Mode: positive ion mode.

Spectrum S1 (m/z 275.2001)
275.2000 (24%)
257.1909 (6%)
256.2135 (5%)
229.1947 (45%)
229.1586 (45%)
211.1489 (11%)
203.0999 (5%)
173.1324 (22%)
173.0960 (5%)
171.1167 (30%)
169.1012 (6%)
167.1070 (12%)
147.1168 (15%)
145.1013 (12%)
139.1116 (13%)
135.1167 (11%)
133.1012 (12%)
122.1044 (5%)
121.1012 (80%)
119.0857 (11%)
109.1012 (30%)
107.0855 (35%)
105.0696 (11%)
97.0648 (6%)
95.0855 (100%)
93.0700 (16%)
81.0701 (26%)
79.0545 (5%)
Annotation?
Composition C18H27O2+; not identified further. Estimated probability 1.00. Observed at 3.6 min.
Assigned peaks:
  275.2000 C18H27O2+ precursor
  257.1909 C18H25O+ (H2O lost)
  229.1947 C17H25+ (CH2O2 lost)
  229.1586 C16H21O+ (C2H6O lost)
  211.1489 C16H19+ (C2H8O2 lost)
  173.1324 C13H17+ (C5H10O2 lost)
  173.0960 C12H13O+ (C6H14O lost)
  171.1167 C13H15+ (C5H12O2 lost)
  167.1070 C10H15O2+ (C8H12 lost)
  147.1168 C11H15+ (C7H12O2 lost)
  145.1013 C11H13+ (C7H14O2 lost)
  139.1116 C9H15O+ (C9H12O lost)
  135.1167 C10H15+ (C8H12O2 lost)
  133.1012 C10H13+ (C8H14O2 lost)
  121.1012 C9H13+ (C9H14O2 lost)
  119.0857 C9H11+ (C9H16O2 lost)
  109.1012 C8H13+ (C10H14O2 lost)
  107.0855 C8H11+ (C10H16O2 lost)
  105.0696 C8H9+ (C10H18O2 lost)
  97.0648 C6H9O+ (C12H18O lost)
  95.0855 C7H11+ (C11H16O2 lost)
  93.0700 C7H9+ (C11H18O2 lost)
  81.0701 C6H9+ (C12H18O2 lost)
  79.0545 C6H7+ (C12H20O2 lost)

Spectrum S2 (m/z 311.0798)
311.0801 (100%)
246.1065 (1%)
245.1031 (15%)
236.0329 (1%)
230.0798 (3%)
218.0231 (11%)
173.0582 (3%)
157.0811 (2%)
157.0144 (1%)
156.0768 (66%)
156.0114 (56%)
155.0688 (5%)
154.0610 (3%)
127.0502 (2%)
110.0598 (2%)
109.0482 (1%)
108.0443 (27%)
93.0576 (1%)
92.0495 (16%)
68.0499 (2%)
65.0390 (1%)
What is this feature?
Putatively Sulfadimethoxine (C12H14N4O4S, [M+H]+): COc1cc(NS(=O)(=O)c2ccc(N)cc2)nc(OC)n1 The isomer Sulfadoxine (COc1ncnc(NS(=O)(=O)c2ccc(N)cc2)c1OC) fits about as well. (Benzenoids > Benzene and substituted derivatives). Observed at 3.6 min.
Assigned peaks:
  311.0801 C12H15N4O4S+ precursor
  245.1031 C12H13N4O2+ (H2O2S lost)
  218.0231 C6H8N3O4S+ (C6H7N lost)
  156.0768 C6H10N3O2+ (C6H5NO2S lost)
  156.0114 C6H6NO2S+ (C6H9N3O2 lost)
  154.0610 C6H8N3O2+ (C6H7NO2S lost)
  127.0502 C5H7N2O2+ (C7H8N2O2S lost)
  110.0598 C6H8NO+
  108.0443 C6H6NO+
  92.0495 C6H6N+
  65.0390 C5H5+

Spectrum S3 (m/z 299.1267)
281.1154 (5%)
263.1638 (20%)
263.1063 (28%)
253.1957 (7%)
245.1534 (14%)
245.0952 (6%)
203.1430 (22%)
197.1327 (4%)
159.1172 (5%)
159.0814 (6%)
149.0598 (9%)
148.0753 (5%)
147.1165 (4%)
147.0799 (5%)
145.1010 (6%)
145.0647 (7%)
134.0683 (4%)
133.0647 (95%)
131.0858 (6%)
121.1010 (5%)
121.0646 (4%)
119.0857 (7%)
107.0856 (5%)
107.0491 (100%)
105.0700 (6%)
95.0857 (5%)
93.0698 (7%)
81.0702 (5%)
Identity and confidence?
C18H18O4, [M+H]+: Enterolactone or an isomer (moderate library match). O=C1OCC(Cc2cccc(O)c2)C1Cc1cccc(O)c1. Belongs to Furanoid lignans. Observed at 3.6 min.
Assigned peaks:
  263.1063 C18H15O2+ (2 H2O lost)
  245.0952 C18H13O+ (3 H2O lost)
  159.0814 C11H11O+ (C7H8O3 lost)
  149.0598 C9H9O2+ (C9H10O2 lost)
  147.0799 C10H11O+ (C8H8O3 lost)
  145.0647 C10H9O+ (C8H10O3 lost)
  133.0647 C9H9O+ (C9H10O3 lost)
  121.0646 C8H9O+ (C10H10O3 lost)
  107.0491 C7H7O+ (C11H12O3 lost)
  105.0700 C8H9+ (C10H10O4 lost)

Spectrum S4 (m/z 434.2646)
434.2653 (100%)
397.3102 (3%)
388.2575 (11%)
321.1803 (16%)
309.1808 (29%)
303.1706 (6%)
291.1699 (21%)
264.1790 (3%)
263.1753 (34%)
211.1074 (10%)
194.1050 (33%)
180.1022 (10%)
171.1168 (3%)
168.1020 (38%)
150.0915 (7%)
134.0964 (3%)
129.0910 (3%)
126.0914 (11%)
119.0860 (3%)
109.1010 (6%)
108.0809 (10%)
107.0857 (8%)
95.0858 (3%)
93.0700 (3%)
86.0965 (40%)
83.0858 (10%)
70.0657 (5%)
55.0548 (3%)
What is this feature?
Composition C23H36N3O5+; not identified further. Estimated probability 0.93. Observed at 3.6 min.
Assigned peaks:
  434.2653 C23H36N3O5+ precursor
  388.2575 C22H34N3O3+ (CH2O2 lost)
  321.1803 C17H25N2O4+ (C6H11NO lost)
  309.1808 C16H25N2O4+ (C7H11NO lost)
  303.1706 C17H23N2O3+ (C6H13NO2 lost)
  291.1699 C16H23N2O3+ (C7H13NO2 lost)
  263.1753 C15H23N2O2+ (C8H13NO3 lost)
  211.1074 C10H15N2O3+
  194.1050 C10H14N2O2+•
  180.1022 C10H14NO2+
  171.1168 C13H15+
  168.1020 C9H14NO2+
  150.0915 C9H12NO+
  134.0964 C9H12N+
  129.0910 C7H13O2+
  126.0914 C7H12NO+
  119.0860 C9H11+
  109.1010 C8H13+
  108.0809 C7H10N+
  107.0857 C8H11+
  95.0858 C7H11+
  93.0700 C7H9+
  86.0965 C5H12N+
  83.0858 C6H11+
  70.0657 C4H8N+
  55.0548 C4H7+

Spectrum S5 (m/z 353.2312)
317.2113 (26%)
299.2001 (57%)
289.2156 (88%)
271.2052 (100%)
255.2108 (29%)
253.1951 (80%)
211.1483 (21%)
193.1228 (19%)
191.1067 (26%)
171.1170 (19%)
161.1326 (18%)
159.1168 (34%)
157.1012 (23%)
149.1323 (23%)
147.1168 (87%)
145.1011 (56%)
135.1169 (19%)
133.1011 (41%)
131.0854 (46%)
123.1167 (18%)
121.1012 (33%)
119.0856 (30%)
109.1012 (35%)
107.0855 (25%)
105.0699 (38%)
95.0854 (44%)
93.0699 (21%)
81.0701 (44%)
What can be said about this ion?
Composition C20H33O5+; not identified further. Estimated probability 0.97. Observed at 3.6 min.
Assigned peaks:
  317.2113 C20H29O3+ (2 H2O lost)
  299.2001 C20H27O2+ (3 H2O lost)
  289.2156 C19H29O2+ (CH2O2 + H2O lost)
  271.2052 C19H27O+ (CH6O4 lost)
  255.2108 C19H27+ (CH6O5 lost)
  253.1951 C19H25+ (CH8O5 lost)
  193.1228 C12H17O2+ (C8H16O3 lost)
  191.1067 C12H15O2+ (C8H18O3 lost)
  171.1170 C13H15+ (C7H18O5 lost)
  161.1326 C12H17+ (C8H16O5 lost)
  159.1168 C12H15+ (C8H18O5 lost)
  157.1012 C12H13+ (C8H20O5 lost)
  149.1323 C11H17+
  147.1168 C11H15+
  145.1011 C11H13+
  135.1169 C10H15+
  133.1011 C10H13+
  131.0854 C10H11+
  123.1167 C9H15+
  121.1012 C9H13+
  119.0856 C9H11+
  109.1012 C8H13+
  107.0855 C8H11+
  105.0699 C8H9+
  95.0854 C7H11+
  93.0699 C7H9+
  81.0701 C6H9+

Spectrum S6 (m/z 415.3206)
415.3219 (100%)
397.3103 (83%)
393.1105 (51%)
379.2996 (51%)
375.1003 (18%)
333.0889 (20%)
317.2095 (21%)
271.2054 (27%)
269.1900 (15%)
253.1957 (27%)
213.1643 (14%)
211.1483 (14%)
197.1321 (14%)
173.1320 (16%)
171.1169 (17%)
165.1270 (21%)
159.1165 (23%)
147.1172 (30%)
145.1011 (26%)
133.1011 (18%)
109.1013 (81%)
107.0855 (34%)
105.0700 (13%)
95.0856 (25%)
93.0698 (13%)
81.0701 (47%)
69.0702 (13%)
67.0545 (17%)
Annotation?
Composition C27H43O3+; not identified further. Class: Steroids and steroid derivatives. Estimated probability 0.99. Observed at 3.6 min.
Assigned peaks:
  415.3219 C27H43O3+ precursor
  397.3103 C27H41O2+ (H2O lost)
  379.2996 C27H39O+ (2 H2O lost)
  317.2095 C20H29O3+ (C7H14 lost)
  271.2054 C19H27O+ (C8H16O2 lost)
  269.1900 C19H25O+ (C8H18O2 lost)
  253.1957 C19H25+ (C8H18O3 lost)
  213.1643 C16H21+
  211.1483 C16H19+
  197.1321 C15H17+
  173.1320 C13H17+
  171.1169 C13H15+
  165.1270 C11H17O+
  159.1165 C12H15+
  147.1172 C11H15+
  145.1011 C11H13+
  133.1011 C10H13+
  109.1013 C8H13+
  107.0855 C8H11+
  105.0700 C8H9+
  95.0856 C7H11+
  93.0698 C7H9+
  81.0701 C6H9+
  69.0702 C5H9+
  67.0545 C5H7+

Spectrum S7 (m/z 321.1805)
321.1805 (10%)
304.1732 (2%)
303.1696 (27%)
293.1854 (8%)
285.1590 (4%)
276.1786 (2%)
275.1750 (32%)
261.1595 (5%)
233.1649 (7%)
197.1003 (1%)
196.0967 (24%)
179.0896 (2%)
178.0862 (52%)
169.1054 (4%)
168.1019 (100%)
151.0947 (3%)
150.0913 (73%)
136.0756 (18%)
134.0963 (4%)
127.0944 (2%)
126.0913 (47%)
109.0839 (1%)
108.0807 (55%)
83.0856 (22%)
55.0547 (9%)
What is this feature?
Composition C17H25N2O4+; not identified further. Estimated probability 1.00. Observed at 3.7 min.
Assigned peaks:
  321.1805 C17H25N2O4+ precursor
  303.1696 C17H23N2O3+ (H2O lost)
  293.1854 C16H25N2O3+ (CO lost)
  275.1750 C16H23N2O2+ (CH2O2 lost)
  261.1595 C15H21N2O2+ (C2H4O2 lost)
  233.1649 C14H21N2O+ (C3H4O3 lost)
  196.0967 C10H14NO3+ (C7H11NO lost)
  178.0862 C10H12NO2+ (C7H13NO2 lost)
  168.1019 C9H14NO2+ (C8H11NO2 lost)
  150.0913 C9H12NO+ (C8H13NO3 lost)
  136.0756 C8H10NO+ (C9H15NO3 lost)
  126.0913 C7H12NO+ (C10H13NO3 lost)
  108.0807 C7H10N+
  83.0856 C6H11+
  55.0547 C4H7+

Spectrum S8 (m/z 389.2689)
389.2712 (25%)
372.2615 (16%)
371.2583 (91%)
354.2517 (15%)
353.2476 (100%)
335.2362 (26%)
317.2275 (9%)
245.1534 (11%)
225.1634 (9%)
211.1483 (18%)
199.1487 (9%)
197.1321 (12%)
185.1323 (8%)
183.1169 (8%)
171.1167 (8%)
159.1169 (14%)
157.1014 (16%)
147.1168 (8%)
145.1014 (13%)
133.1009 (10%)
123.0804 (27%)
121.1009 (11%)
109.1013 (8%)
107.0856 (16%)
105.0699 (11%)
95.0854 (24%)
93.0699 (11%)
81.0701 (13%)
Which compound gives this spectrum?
Composition C24H37O4+; not identified further. Class: Steroids and steroid derivatives. Estimated probability 1.00. Observed at 3.7 min.
Assigned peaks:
  389.2712 C24H37O4+ precursor
  371.2583 C24H35O3+ (H2O lost)
  353.2476 C24H33O2+ (2 H2O lost)
  335.2362 C24H31O+ (3 H2O lost)
  317.2275 C24H29+ (H8O4 lost)
  245.1534 C16H21O2+ (C8H16O2 lost)
  225.1634 C17H21+ (C7H16O4 lost)
  211.1483 C16H19+ (C8H18O4 lost)
  199.1487 C15H19+ (C9H18O4 lost)
  197.1321 C15H17+ (C9H20O4 lost)
  185.1323 C14H17+
  183.1169 C14H15+
  171.1167 C13H15+
  159.1169 C12H15+
  157.1014 C12H13+
  147.1168 C11H15+
  145.1014 C11H13+
  133.1009 C10H13+
  123.0804 C8H11O+
  121.1009 C9H13+
  109.1013 C8H13+
  107.0856 C8H11+
  105.0699 C8H9+
  95.0854 C7H11+
  93.0699 C7H9+
  81.0701 C6H9+

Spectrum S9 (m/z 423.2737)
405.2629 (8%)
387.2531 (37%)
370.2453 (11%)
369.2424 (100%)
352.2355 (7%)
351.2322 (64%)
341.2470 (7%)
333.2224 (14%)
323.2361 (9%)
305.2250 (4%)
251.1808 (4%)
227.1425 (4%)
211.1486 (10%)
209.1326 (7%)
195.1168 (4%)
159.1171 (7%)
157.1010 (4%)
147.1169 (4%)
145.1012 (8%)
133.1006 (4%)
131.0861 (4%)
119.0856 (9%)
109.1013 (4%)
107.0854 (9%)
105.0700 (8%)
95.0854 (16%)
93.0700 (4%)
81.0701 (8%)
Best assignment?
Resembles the [M+H]+ spectrum of a known compound (CC(CCC(=O)O)C1CCC2C3C(=O)C(O)C4CC(O)CCC4(C)C3CCC12C, m/z 407.2792); the precursor differs by +O. Formula C24H38O6, [M+H]+. The link is tentative. Observed at 3.7 min.
Assigned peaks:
  405.2629 C24H37O5+ (H2O lost)
  387.2531 C24H35O4+ (2 H2O lost)
  369.2424 C24H33O3+ (3 H2O lost)
  351.2322 C24H31O2+ (H8O4 lost)
  341.2470 C23H33O2+ (CH6O4 lost)
  333.2224 C24H29O+ (H10O5 lost)
  323.2361 C23H31O+ (CH8O5 lost)
  227.1425 C16H19O+ (C8H20O5 lost)
  211.1486 C16H19+
  159.1171 C12H15+
  157.1010 C12H13+
  147.1169 C11H15+
  145.1012 C11H13+
  133.1006 C10H13+
  131.0861 C10H11+
  119.0856 C9H11+
  109.1013 C8H13+
  107.0854 C8H11+
  105.0700 C8H9+
  95.0854 C7H11+
  93.0700 C7H9+
  81.0701 C6H9+

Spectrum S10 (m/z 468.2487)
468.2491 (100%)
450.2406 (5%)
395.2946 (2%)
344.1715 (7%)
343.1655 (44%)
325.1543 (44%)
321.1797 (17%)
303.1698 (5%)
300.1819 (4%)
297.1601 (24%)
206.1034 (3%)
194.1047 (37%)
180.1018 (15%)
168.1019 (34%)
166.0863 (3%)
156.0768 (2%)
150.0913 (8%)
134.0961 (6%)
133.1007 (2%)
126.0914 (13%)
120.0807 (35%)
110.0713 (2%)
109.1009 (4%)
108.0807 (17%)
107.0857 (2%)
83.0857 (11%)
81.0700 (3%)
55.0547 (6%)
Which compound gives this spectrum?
Best ion formula, uncertain: C26H34N3O5+. Estimated probability 0.77. Observed at 3.8 min.
Assigned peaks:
  468.2491 C26H34N3O5+ precursor
  450.2406 C26H32N3O4+ (H2O lost)
  343.1655 C19H23N2O4+ (C7H11NO lost)
  325.1543 C19H21N2O3+ (C7H13NO2 lost)
  321.1797 C17H25N2O4+ (C9H9NO lost)
  303.1698 C17H23N2O3+ (C9H11NO2 lost)
  300.1819 C15H26NO5+ (C11H8N2 lost)
  297.1601 C18H21N2O2+ (C8H13NO3 lost)
  206.1034 C8H16NO5+
  194.1047 C10H14N2O2+•
  180.1018 C10H14NO2+
  168.1019 C9H14NO2+
  166.0863 C9H12NO2+
  156.0768 C6H10N3O2+
  150.0913 C9H12NO+
  134.0961 C9H12N+
  133.1007 C10H13+
  126.0914 C7H12NO+
  120.0807 C8H10N+
  110.0713 C5H8N3+
  109.1009 C8H13+
  108.0807 C7H10N+
  107.0857 C8H11+
  83.0857 C6H11+
  81.0700 C6H9+
  55.0547 C4H7+

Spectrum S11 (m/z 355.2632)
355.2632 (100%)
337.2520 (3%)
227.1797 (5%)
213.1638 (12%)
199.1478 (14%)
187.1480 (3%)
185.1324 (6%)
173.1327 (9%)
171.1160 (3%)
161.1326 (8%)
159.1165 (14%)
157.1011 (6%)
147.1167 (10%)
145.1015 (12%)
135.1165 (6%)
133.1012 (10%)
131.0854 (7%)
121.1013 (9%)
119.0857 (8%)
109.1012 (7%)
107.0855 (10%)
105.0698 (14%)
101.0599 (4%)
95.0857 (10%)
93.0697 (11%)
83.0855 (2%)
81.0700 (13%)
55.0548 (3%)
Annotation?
Composition C24H35O2+; not identified further. Class: Steroids and steroid derivatives. Estimated probability 1.00. Observed at 3.9 min.
Assigned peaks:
  355.2632 C24H35O2+ precursor
  337.2520 C24H33O+ (H2O lost)
  227.1797 C17H23+ (C7H12O2 lost)
  213.1638 C16H21+ (C8H14O2 lost)
  199.1478 C15H19+ (C9H16O2 lost)
  187.1480 C14H19+ (C10H16O2 lost)
  185.1324 C14H17+ (C10H18O2 lost)
  173.1327 C13H17+ (C11H18O2 lost)
  171.1160 C13H15+ (C11H20O2 lost)
  161.1326 C12H17+ (C12H18O2 lost)
  159.1165 C12H15+ (C12H20O2 lost)
  157.1011 C12H13+ (C12H22O2 lost)
  147.1167 C11H15+
  145.1015 C11H13+
  135.1165 C10H15+
  133.1012 C10H13+
  131.0854 C10H11+
  121.1013 C9H13+
  119.0857 C9H11+
  109.1012 C8H13+
  107.0855 C8H11+
  105.0698 C8H9+
  101.0599 C5H9O2+
  95.0857 C7H11+
  93.0697 C7H9+
  83.0855 C6H11+
  81.0700 C6H9+
  55.0548 C4H7+

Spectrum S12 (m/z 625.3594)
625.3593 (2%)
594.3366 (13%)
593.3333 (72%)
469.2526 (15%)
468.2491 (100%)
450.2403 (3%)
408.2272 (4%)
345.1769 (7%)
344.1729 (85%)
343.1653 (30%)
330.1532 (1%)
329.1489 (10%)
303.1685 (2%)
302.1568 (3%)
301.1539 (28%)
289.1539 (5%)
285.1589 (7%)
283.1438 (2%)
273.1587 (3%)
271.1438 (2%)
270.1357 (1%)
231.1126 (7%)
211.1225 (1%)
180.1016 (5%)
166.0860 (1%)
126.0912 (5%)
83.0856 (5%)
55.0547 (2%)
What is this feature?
Ion C34H49N4O7+, likely [M+H]+ of C34H48N4O7; structure open. Class: Tetrapyrroles and derivatives. Estimated probability 0.98. Observed at 3.9 min.
Assigned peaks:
  625.3593 C34H49N4O7+ precursor
  593.3333 C33H45N4O6+ (CH4O lost)
  468.2491 C26H34N3O5+ (C8H15NO2 lost)
  344.1729 C19H24N2O4+•
  343.1653 C19H23N2O4+
  329.1489 C18H21N2O4+
  301.1539 C17H21N2O3+
  289.1539 C16H21N2O3+
  285.1589 C17H21N2O2+
  231.1126 C13H15N2O2+
  180.1016 C10H14NO2+
  126.0912 C7H12NO+
  83.0856 C6H11+

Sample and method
Organism: Rattus norvegicus
Mass spectrometer: maXis
Material: feces
Method: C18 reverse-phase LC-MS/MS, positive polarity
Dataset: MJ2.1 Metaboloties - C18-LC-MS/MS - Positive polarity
